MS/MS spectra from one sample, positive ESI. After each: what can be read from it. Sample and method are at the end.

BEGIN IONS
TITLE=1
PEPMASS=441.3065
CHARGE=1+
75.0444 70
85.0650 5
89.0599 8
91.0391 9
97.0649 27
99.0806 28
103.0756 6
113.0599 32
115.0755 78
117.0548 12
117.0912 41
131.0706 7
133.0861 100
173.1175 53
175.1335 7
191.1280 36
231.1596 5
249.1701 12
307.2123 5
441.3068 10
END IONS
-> Likely formula C21H44O9 ([M+H]+, ion C21H45O9+). Likely class: Organooxygen compounds. Confidence 0.98. It comes off at 353 s.
Assigned peaks: m/z 75.0444 C3H7O2+ | m/z 85.0650 C5H9O+ | m/z 89.0599 C4H9O2+ | m/z 91.0391 C3H7O3+ | m/z 97.0649 C6H9O+ | m/z 99.0806 C6H11O+ | m/z 103.0756 C5H11O2+ | m/z 113.0599 C6H9O2+ | m/z 115.0755 C6H11O2+ | m/z 117.0548 C5H9O3+ | m/z 117.0912 C6H13O2+ | m/z 131.0706 C6H11O3+ | m/z 173.1175 C9H17O3+ | m/z 175.1335 C9H19O3+ | m/z 191.1280 C9H19O4+ | m/z 231.1596 C12H23O4+ | m/z 249.1701 C12H25O5+ | m/z 307.2123 C15H31O6+ | m/z 441.3068 C21H45O9+ precursor

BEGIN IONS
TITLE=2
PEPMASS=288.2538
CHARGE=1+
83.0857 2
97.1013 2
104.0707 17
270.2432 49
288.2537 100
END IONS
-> Likely formula C16H33NO3 ([M+H]+, ion C16H34NO3+). Confidence 0.77. It comes off at 356 s.
Assigned peaks: m/z 83.0857 C6H11+ | m/z 97.1013 C7H13+ | m/z 104.0707 C4H10NO2+ | m/z 270.2432 C16H32NO2+ loss of H2O | m/z 288.2537 C16H34NO3+ precursor
Chance of each structure for C16H33NO3 [M+H]+: carboxymethyl-(2-hydroxydodecyl)-dimethylazanium, CCCCCCCCCCC(O)C[N+](C)(C)CC(=O)[O-]: 0.30 | something else: 0.70

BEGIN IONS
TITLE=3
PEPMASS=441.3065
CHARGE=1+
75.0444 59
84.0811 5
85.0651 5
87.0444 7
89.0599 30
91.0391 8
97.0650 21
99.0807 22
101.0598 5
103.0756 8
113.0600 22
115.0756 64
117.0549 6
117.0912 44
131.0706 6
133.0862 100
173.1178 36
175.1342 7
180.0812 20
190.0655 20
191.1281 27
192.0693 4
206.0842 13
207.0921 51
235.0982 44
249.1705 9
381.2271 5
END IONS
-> The ion is C21H45O9+. This ion alone may not settle the call. Confidence 0.91. It comes off at 358 s.
Assigned peaks: m/z 75.0444 C3H7O2+ | m/z 85.0651 C5H9O+ | m/z 87.0444 C4H7O2+ | m/z 89.0599 C4H9O2+ | m/z 91.0391 C3H7O3+ | m/z 97.0650 C6H9O+ | m/z 99.0807 C6H11O+ | m/z 101.0598 C5H9O2+ | m/z 103.0756 C5H11O2+ | m/z 113.0600 C6H9O2+ | m/z 115.0756 C6H11O2+ | m/z 117.0549 C5H9O3+ | m/z 117.0912 C6H13O2+ | m/z 131.0706 C6H11O3+ | m/z 173.1178 C9H17O3+ | m/z 191.1281 C9H19O4+ | m/z 249.1705 C12H25O5+

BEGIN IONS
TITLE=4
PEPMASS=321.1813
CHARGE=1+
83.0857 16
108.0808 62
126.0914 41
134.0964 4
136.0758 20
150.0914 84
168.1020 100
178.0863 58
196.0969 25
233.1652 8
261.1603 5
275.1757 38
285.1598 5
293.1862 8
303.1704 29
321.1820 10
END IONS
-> Likely formula C17H24N2O4 ([M+H]+, ion C17H25N2O4+). Confidence 0.92. It comes off at 361 s.
Assigned peaks: m/z 83.0857 C6H11+ | m/z 108.0808 C7H10N+ | m/z 126.0914 C7H12NO+ | m/z 134.0964 C9H12N+ | m/z 136.0758 C8H10NO+ | m/z 150.0914 C9H12NO+ | m/z 168.1020 C9H14NO2+ | m/z 178.0863 C10H12NO2+ | m/z 196.0969 C10H14NO3+ | m/z 233.1652 C14H21N2O+ loss of C3H4O3 | m/z 261.1603 C15H21N2O2+ loss of C2H4O2 | m/z 275.1757 C16H23N2O2+ loss of CH2O2 | m/z 285.1598 C17H21N2O2+ loss of 2 H2O | m/z 293.1862 C16H25N2O3+ loss of CO | m/z 303.1704 C17H23N2O3+ loss of H2O | m/z 321.1820 C17H25N2O4+ precursor

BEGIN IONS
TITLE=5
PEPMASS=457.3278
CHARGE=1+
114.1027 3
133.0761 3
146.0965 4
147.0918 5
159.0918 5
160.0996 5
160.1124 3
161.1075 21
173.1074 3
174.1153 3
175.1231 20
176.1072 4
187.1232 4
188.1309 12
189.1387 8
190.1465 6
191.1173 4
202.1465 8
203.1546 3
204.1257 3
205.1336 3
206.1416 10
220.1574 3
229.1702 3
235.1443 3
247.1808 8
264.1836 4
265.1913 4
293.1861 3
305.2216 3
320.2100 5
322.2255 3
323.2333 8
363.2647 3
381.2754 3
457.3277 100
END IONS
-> Best ion formula, uncertain: C24H45N2O6+. Confidence 0.51. It comes off at 362 s.
Assigned peaks: m/z 146.0965 C10H12N+ | m/z 147.0918 C9H11N2+ | m/z 159.0918 C10H11N2+ | m/z 160.0996 C10H12N2+• | m/z 160.1124 C11H14N+ | m/z 161.1075 C10H13N2+ | m/z 173.1074 C11H13N2+ | m/z 174.1153 C11H14N2+• | m/z 175.1231 C11H15N2+ | m/z 176.1072 C11H14NO+ | m/z 187.1232 C12H15N2+ | m/z 188.1309 C12H16N2+• | m/z 189.1387 C12H17N2+ | m/z 190.1465 C12H18N2+• | m/z 191.1173 C11H15N2O+ | m/z 202.1465 C13H18N2+• | m/z 203.1546 C13H19N2+ | m/z 204.1257 C12H16N2O+• | m/z 205.1336 C12H17N2O+ | m/z 206.1416 C12H18N2O+• | m/z 220.1574 C13H20N2O+• | m/z 229.1702 C15H21N2+ | m/z 235.1443 C13H19N2O2+ | m/z 247.1808 C15H23N2O+ | m/z 264.1836 C15H24N2O2+• | m/z 265.1913 C15H25N2O2+ | m/z 322.2255 C18H30N2O3+• | m/z 323.2333 C18H31N2O3+ | m/z 363.2647 C21H35N2O3+ loss of C3H10O3 | m/z 381.2754 C21H37N2O4+ loss of C3H8O2 | m/z 457.3277 C24H45N2O6+ precursor

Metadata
Source given for the study: environmental samples
Mass spectrometer: Q Exactive
Study design: Non-targeted LC-MS/MS of solid-phase extracted (PPL) dissolved organic matter from coastal water and sea spray aerosol filters near the polluted river, compared with a reference pier site. The study asks whether anthropogenic chemicals and bacteria from coastal water pollution transfer to coastal aerosol.
Material: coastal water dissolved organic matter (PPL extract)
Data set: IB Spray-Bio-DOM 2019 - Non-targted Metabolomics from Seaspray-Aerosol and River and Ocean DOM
